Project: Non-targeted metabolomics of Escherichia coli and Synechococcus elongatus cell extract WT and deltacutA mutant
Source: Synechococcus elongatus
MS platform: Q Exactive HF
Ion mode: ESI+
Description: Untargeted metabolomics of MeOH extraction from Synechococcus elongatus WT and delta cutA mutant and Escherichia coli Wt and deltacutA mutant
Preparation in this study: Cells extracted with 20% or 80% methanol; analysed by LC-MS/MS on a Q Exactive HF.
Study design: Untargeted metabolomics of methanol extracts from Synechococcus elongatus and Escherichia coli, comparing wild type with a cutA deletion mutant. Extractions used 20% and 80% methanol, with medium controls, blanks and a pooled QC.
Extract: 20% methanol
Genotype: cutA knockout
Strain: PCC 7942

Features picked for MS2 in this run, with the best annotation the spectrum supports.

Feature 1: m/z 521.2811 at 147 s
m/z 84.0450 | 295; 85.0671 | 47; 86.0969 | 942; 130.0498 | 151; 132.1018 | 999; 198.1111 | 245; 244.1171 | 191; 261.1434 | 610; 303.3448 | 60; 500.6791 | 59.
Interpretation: The ion is C22H41N4O10+.
Peaks:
- 244.1171 C11H18NO5+
- 198.1111 C8H14N4O2+•
- 132.1018 C6H14NO2+
- 130.0498 C5H8NO3+
- 86.0969 C5H12N+
- 84.0450 C4H6NO+

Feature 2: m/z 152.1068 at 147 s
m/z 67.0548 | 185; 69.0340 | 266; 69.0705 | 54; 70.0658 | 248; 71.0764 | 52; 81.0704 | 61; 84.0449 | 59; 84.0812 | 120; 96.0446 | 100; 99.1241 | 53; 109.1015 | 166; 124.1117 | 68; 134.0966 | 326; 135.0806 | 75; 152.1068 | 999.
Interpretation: The ion is C9H14NO+.
Peaks:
- 152.1068 C9H14NO+ (precursor)
- 135.0806 C9H11O+ (loss of NH3)
- 134.0966 C9H12N+ (loss of H2O)
- 124.1117 C8H14N+ (loss of CO)
- 109.1015 C8H13+ (loss of HNCO)
- 96.0446 C5H6NO+ (loss of C4H8)
- 84.0812 C5H10N+ (loss of C4H4O)
- 84.0449 C4H6NO+ (loss of C5H8)
- 81.0704 C6H9+ (loss of C3H5NO)
- 70.0658 C4H8N+ (loss of C5H6O)
- 69.0705 C5H9+ (loss of C4H5NO)
- 69.0340 C4H5O+ (loss of C5H9N)
- 67.0548 C5H7+ (loss of C4H7NO)

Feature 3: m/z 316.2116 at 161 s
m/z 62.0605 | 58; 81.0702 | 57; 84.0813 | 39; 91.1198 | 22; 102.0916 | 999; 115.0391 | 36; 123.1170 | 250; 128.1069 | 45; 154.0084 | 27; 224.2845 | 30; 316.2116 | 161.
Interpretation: C16H30NO5+; most likely C16H29NO5 as [M+H]+. No structure assigned. Likely class: Fatty Acyls.
Peaks:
- 316.2116 C16H30NO5+ (precursor)
- 128.1069 C7H14NO+
- 123.1170 C9H15+
- 102.0916 C5H12NO+
- 81.0702 C6H9+
- 62.0605 C2H8NO+
Possible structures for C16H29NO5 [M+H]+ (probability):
- COC(=O)CCC(=O)OCCN1C(C)(C)CC(O)CC1(C)C 11%
- CC1(C)CC(OC(=O)CCCC(=O)O)CC(C)(C)N1CCO (in silico) 3%
- COC(=O)CCC(=O)OC1CC(C)(C)N(CCO)C(C)(C)C1 (in silico) 3%
- other 83%

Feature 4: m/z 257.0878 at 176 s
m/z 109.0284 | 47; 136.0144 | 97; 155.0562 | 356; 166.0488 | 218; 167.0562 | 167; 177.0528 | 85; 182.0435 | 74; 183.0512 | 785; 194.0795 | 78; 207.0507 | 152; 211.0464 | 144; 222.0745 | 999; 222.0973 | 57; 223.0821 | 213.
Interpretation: Ion formula probably C9H13N4O5+.
Peaks:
- 222.0745 C9H10N4O3+•
- 211.0464 C7H7N4O4+ (loss of C2H6O)
- 207.0507 C8H7N4O3+ (loss of CH6O2)
- 183.0512 C6H7N4O3+ (loss of C3H6O2)
- 167.0562 C6H7N4O2+ (loss of C3H6O3)
- 166.0488 C6H6N4O2+•
- 155.0562 C5H7N4O2+
- 109.0284 C6H5O2+

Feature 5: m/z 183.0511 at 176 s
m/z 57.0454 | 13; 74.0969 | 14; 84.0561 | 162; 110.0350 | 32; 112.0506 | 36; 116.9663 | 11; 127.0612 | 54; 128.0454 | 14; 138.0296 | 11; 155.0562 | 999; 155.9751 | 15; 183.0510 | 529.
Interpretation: The ion is C6H7N4O3+. Likely class: Pteridines and derivatives. Possibly an in-source product of 4.
Peaks:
- 183.0510 C6H7N4O3+ (precursor)
- 155.0562 C5H7N4O2+ (loss of CO)
- 127.0612 C4H7N4O+ (loss of C2O2)
- 84.0561 C3H6N3+ (loss of C3HNO3)

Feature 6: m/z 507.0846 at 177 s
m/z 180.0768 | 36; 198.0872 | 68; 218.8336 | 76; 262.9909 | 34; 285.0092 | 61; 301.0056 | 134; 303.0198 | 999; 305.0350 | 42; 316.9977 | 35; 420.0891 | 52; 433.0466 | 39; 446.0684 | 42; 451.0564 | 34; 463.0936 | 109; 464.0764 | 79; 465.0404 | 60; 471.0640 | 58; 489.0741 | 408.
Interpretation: Precursor ion composition C18H16FN8O7S+; no structure assigned.
Peaks:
- 489.0741 C18H14FN8O6S+ (loss of H2O)
- 471.0640 C18H12FN8O5S+ (loss of 2 H2O)
- 463.0936 C17H16FN8O5S+ (loss of CO2)
- 446.0684 C17H13FN7O5S+ (loss of CH3NO2)
- 420.0891 C16H15FN7O4S+ (loss of C2HNO3)
- 198.0872 C8H12N3O3+

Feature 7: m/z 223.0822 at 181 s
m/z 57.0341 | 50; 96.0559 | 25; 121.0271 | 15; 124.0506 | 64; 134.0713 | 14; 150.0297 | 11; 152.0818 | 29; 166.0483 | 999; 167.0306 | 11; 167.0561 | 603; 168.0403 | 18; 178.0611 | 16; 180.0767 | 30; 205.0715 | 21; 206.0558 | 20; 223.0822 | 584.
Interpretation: The ion is C9H11N4O3+. Likely class: Pteridines and derivatives.
Peaks:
- 223.0822 C9H11N4O3+ (precursor)
- 167.0561 C6H7N4O2+ (loss of C3H4O)
- 166.0483 C6H6N4O2+•
- 124.0506 C5H6N3O+ (loss of C4H5NO2)
- 57.0341 C3H5O+

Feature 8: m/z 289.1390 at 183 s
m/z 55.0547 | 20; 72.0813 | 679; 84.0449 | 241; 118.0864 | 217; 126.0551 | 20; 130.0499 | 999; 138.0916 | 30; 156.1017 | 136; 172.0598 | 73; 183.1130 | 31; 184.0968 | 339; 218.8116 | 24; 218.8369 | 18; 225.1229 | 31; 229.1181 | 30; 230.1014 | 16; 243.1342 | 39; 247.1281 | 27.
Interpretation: C12H21N2O6+; most likely C12H20N2O6 as [M+H]+. No structure assigned. Likely class: Carboxylic acids and derivatives.
Peaks:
- 184.0968 C9H14NO3+
- 172.0598 C7H10NO4+
- 156.1017 C8H14NO2+
- 130.0499 C5H8NO3+
- 118.0864 C5H12NO2+
- 84.0449 C4H6NO+
- 72.0813 C4H10N+
Possible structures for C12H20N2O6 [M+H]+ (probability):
- CC(=O)NC(CCC(=O)NC(C(=O)O)C(C)C)C(=O)O (in silico) 22%
- other 78%

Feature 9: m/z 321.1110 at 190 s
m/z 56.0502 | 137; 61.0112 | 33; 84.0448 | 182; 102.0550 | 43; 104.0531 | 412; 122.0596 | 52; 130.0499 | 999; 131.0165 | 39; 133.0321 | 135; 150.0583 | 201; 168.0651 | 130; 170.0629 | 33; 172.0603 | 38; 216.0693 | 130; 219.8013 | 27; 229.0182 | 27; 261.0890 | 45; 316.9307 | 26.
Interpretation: C12H21N2O6S+; most likely C12H20N2O6S as [M+H]+. No structure assigned. Likely class: Carboxylic acids and derivatives.
Peaks:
- 216.0693 C9H14NO3S+
- 168.0651 C8H10NO3+
- 150.0583 C5H12NO2S+
- 133.0321 C5H9O2S+
- 130.0499 C5H8NO3+
- 122.0596 C7H8NO+
- 104.0531 C4H10NS+
- 102.0550 C4H8NO2+
- 84.0448 C4H6NO+
- 56.0502 C3H6N+
Possible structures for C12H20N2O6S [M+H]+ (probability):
- CSCCC(NC(=O)CCC(NC(C)=O)C(=O)O)C(=O)O (in silico) 22%
- other 78%

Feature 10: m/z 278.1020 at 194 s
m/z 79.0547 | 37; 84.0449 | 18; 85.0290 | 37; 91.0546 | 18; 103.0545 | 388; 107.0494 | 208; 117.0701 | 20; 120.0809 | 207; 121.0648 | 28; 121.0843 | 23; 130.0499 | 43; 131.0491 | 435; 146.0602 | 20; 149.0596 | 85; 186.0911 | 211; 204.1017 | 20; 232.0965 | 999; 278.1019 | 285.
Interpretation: C14H16NO5+; most likely C14H15NO5 as [M+H]+. No structure assigned.
Peaks:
- 278.1019 C14H16NO5+ (precursor)
- 232.0965 C13H14NO3+ (loss of CH2O2)
- 186.0911 C12H12NO+ (loss of C2H4O4)
- 149.0596 C9H9O2+
- 131.0491 C9H7O+
- 130.0499 C5H8NO3+
- 120.0809 C8H10N+
- 107.0494 C7H7O+
- 103.0545 C8H7+
Possible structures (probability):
- O=C(O)C1CCC(=O)N1C(Cc1ccccc1)C(=O)O as [M+H]+ (in silico) 17%
- 2-[[(1R)-1-carboxy-2-phenylethyl]amino]pentanedioic acid, O=C(O)CCC(NC(Cc1ccccc1)C(=O)O)C(=O)O as [M+H-H2O]+ 7%
- O=C(O)C1CC(=O)N(C(Cc2ccccc2)C(=O)O)C1 as [M+H]+ 5%
- CC(=CC(=O)O)C(=O)NC(Cc1ccccc1)C(=O)O as [M+H]+ 4%
- other 67%

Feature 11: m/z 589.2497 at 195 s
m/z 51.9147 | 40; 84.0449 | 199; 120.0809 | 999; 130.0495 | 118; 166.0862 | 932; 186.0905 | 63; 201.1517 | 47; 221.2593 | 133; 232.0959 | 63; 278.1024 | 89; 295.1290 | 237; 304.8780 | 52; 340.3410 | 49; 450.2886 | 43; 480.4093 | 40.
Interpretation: The ion is C28H37N4O10+.
Peaks:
- 295.1290 C14H19N2O5+
- 278.1024 C14H16NO5+
- 232.0959 C13H14NO3+
- 186.0905 C12H12NO+
- 166.0862 C9H12NO2+
- 130.0495 C5H8NO3+
- 120.0809 C8H10N+
- 84.0449 C4H6NO+
Possible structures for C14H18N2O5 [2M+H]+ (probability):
- Glutamylphenylalanine, NC(CCC(=O)NC(Cc1ccccc1)C(=O)O)C(=O)O 30%
- other 70%

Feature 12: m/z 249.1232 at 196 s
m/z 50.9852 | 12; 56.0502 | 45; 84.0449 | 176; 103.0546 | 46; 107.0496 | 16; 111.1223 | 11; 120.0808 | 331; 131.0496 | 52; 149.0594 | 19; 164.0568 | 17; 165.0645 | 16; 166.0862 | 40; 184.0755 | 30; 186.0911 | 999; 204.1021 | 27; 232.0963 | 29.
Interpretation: Best formula C13H16N2O3 as [M+H]+; not identified further.
Peaks:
- 186.0911 C12H12NO+ (loss of CH5NO2)
- 131.0496 C9H7O+
- 120.0808 C8H10N+
- 103.0546 C8H7+
- 84.0449 C4H6NO+
- 56.0502 C3H6N+

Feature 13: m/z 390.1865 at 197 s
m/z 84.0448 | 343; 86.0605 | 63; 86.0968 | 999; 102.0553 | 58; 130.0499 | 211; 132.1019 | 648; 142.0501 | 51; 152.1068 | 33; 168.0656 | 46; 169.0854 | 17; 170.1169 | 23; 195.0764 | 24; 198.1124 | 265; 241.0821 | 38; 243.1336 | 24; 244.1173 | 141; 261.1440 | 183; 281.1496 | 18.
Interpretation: C16H28N3O8+; most likely C16H27N3O8 as [M+H]+. No structure assigned.
Peaks:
- 261.1440 C11H21N2O5+
- 244.1173 C11H18NO5+
- 198.1124 C10H16NO3+
- 168.0656 C8H10NO3+
- 142.0501 C6H8NO3+
- 132.1019 C6H14NO2+
- 130.0499 C5H8NO3+
- 102.0553 C4H8NO2+
- 86.0968 C5H12N+
- 86.0605 C4H8NO+
- 84.0448 C4H6NO+
Possible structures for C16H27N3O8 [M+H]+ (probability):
- CC(C)CC(NC(=O)CCC(NC(=O)CCC(N)C(=O)O)C(=O)O)C(=O)O (in silico) 19%
- other 81%

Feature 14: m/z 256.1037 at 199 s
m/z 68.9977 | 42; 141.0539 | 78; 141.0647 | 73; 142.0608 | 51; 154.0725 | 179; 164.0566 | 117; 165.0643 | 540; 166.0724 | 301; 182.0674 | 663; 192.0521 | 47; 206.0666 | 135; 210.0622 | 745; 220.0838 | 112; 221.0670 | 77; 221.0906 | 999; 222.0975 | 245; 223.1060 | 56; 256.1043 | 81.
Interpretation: C9H14N5O4+; most likely C9H13N5O4 as [M+H]+. No structure assigned.
Peaks:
- 256.1043 C9H14N5O4+ (precursor)
- 221.0906 C9H11N5O2+•
- 221.0670 C9H9N4O3+ (loss of H2O + NH3)
- 220.0838 C9H10N5O2+ (loss of 2 H2O)
- 210.0622 C7H8N5O3+ (loss of C2H6O)
- 206.0666 C8H8N5O2+ (loss of CH6O2)
- 192.0521 C7H6N5O2+ (loss of C2H8O2)
- 182.0674 C6H8N5O2+ (loss of C3H6O2)
- 166.0724 C6H8N5O+ (loss of C3H6O3)
- 165.0643 C6H7N5O+•
- 164.0566 C6H6N5O+ (loss of C3H8O3)
- 154.0725 C5H8N5O+
- 142.0608 C5H8N3O2+
- 68.9977 C3HO2+

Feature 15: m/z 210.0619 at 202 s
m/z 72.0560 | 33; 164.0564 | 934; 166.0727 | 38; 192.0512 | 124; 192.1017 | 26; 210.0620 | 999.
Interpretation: The ion is C7H8N5O3+.
Peaks:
- 210.0620 C7H8N5O3+ (precursor)
- 192.0512 C7H6N5O2+ (loss of H2O)
- 166.0727 C6H8N5O+ (loss of CO2)
- 164.0564 C6H6N5O+ (loss of CH2O2)

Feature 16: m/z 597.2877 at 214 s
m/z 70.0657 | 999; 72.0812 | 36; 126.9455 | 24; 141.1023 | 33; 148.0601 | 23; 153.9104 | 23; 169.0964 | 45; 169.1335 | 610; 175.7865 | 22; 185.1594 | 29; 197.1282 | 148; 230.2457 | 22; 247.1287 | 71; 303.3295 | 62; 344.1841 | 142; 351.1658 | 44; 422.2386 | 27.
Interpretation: C26H41N6O10+; most likely C26H40N6O10 as [M+H]+. No structure assigned.
Peaks:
- 247.1287 C10H19N2O5+
- 197.1282 C10H17N2O2+
- 169.1335 C9H17N2O+
- 169.0964 C8H13N2O2+
- 70.0657 C4H8N+

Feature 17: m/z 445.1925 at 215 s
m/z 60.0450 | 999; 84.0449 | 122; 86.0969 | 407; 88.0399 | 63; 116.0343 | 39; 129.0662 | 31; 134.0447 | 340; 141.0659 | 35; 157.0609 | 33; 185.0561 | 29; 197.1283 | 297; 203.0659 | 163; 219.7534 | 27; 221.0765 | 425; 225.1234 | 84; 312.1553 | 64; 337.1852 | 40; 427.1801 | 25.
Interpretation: C18H29N4O9+; most likely C18H28N4O9 as [M+H]+. No structure assigned.
Peaks:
- 312.1553 C14H22N3O5+
- 225.1234 C11H17N2O3+
- 221.0765 C7H13N2O6+
- 203.0659 C7H11N2O5+
- 197.1283 C10H17N2O2+
- 134.0447 C4H8NO4+
- 88.0399 C3H6NO2+
- 86.0969 C5H12N+
- 84.0449 C4H6NO+
- 60.0450 C2H6NO+
Possible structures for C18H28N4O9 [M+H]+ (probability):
- CC(C)CC(NC(=O)C1CCC(=O)N1)C(=O)NC(CO)C(=O)NC(CC(=O)O)C(=O)O (in silico) 17%
- CCC(C)C(NC(=O)C1CCC(=O)N1)C(=O)NC(CO)C(=O)NC(CC(=O)O)C(=O)O (in silico) 3%
- other 80%

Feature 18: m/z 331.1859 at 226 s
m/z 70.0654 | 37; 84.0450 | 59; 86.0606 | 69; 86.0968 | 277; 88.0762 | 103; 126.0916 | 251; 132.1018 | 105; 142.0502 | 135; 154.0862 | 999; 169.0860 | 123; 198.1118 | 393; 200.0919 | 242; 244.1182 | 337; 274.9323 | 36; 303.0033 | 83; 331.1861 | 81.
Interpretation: C15H27N2O6+; most likely C15H26N2O6 as [M+H]+. No structure assigned. Likely class: Carboxylic acids and derivatives.
Peaks:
- 331.1861 C15H27N2O6+ (precursor)
- 244.1182 C11H18NO5+ (loss of C4H9NO)
- 200.0919 C9H14NO4+
- 198.1118 C10H16NO3+
- 169.0860 C9H13O3+
- 154.0862 C8H12NO2+
- 142.0502 C6H8NO3+
- 132.1018 C6H14NO2+
- 126.0916 C7H12NO+
- 88.0762 C4H10NO+
- 86.0968 C5H12N+
- 86.0606 C4H8NO+
- 84.0450 C4H6NO+

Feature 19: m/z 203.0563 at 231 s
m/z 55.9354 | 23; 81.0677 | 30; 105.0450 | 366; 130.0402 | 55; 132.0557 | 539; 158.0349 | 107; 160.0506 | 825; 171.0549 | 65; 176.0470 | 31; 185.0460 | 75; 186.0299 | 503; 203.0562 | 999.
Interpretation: The ion is C9H7N4O2+.
Peaks:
- 203.0562 C9H7N4O2+ (precursor)
- 185.0460 C9H5N4O+ (loss of H2O)
- 160.0506 C8H6N3O+ (loss of HNCO)
- 132.0557 C7H6N3+ (loss of C2HNO2)
- 130.0402 C7H4N3+ (loss of C2H3NO2)
- 105.0450 C6H5N2+ (loss of C3H2N2O2)

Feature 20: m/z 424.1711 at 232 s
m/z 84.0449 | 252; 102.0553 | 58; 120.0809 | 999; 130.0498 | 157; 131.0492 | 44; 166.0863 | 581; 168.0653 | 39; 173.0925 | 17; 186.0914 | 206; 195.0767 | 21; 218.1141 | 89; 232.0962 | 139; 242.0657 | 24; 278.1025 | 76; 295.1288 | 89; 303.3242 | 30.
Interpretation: C19H26N3O8+; most likely C19H25N3O8 as [M+H]+. No structure assigned.
Peaks:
- 295.1288 C14H19N2O5+
- 278.1025 C14H16NO5+
- 232.0962 C13H14NO3+
- 218.1141 C8H16N3O4+
- 186.0914 C12H12NO+
- 166.0863 C9H12NO2+
- 131.0492 C9H7O+
- 130.0498 C5H8NO3+
- 120.0809 C8H10N+
- 102.0553 C4H8NO2+
- 84.0449 C4H6NO+
Possible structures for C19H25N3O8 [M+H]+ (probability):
- NC(CCC(=O)NC(CCC(=O)NC(Cc1ccccc1)C(=O)O)C(=O)O)C(=O)O (in silico) 17%
- NC(CCC(=O)NC(CCC(=O)O)C(=O)NC(Cc1ccccc1)C(=O)O)C(=O)O (in silico) 3%
- other 80%
